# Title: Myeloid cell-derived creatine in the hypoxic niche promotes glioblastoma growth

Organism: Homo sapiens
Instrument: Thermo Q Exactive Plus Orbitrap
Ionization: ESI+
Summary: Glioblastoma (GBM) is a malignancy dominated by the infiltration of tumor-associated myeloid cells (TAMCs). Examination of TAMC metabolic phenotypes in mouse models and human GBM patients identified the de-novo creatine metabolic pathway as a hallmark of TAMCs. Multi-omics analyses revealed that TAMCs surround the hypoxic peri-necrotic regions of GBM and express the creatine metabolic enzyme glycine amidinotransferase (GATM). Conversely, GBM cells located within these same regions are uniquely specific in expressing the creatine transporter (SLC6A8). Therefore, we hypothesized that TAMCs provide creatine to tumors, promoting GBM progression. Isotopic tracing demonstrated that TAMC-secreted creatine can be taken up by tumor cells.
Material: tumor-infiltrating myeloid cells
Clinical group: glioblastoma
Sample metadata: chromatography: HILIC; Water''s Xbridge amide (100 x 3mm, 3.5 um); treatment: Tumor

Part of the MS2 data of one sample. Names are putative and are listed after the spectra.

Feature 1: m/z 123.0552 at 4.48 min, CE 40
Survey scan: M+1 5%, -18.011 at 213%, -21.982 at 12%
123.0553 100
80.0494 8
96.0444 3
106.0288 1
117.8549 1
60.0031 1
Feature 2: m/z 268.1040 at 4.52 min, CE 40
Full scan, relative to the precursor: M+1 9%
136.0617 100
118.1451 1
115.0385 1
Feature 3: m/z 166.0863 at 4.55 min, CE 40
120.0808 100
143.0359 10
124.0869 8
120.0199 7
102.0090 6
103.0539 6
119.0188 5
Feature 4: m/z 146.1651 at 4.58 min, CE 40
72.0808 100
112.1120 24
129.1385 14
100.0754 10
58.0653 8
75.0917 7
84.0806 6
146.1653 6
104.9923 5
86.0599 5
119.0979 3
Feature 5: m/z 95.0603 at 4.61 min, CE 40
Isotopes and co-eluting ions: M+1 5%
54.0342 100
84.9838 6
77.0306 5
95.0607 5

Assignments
1 (123.0552): Best structure, with high confidence: Nicotinamide, NC(=O)c1cccnc1 (C6H6N2O, [M+H]+). Estimated probability 0.90.
Ranked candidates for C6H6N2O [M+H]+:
  Nicotinamide, NC(=O)c1cccnc1 (0.90)
  none of these (0.10)
2 (268.1040): Ion formula C10H14N5O4+; adduct and structure open. Estimated probability 0.98.
Ranked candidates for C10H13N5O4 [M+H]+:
  2-(hydroxymethyl)-5-(2-imino-1H-purin-9-yl)oxolane-3,4-diol, N=c1nc2c(c[nH]1)ncn2C1OC(CO)C(O)C1O (0.12)
  Adenosine, Nc1ncnc2c1ncn2C1OC(CO)C(O)C1O (0.08)
  2-(6-aminopurin-9-yl)oxane-3,4,5-triol, Nc1ncnc2c1ncn2C1OCC(O)C(O)C1O (0.04)
  Nc1nncc2c1ncn2C1OC(CO)C(O)C1O (0.04)
  none of these (0.72)
3 (166.0863): Best structure, with high confidence: Phenylalanine, NC(Cc1ccccc1)C(=O)O (C9H11NO2, [M+H]+).
Ranked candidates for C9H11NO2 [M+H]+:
  Phenylalanine, NC(Cc1ccccc1)C(=O)O (0.91)
  none of these (0.09)
4 (146.1651): Putatively spermidine (C7H19N3, [M+H]+): NCCCCNCCCN
5 (95.0603): Ion formula C5H7N2+; adduct and structure open.
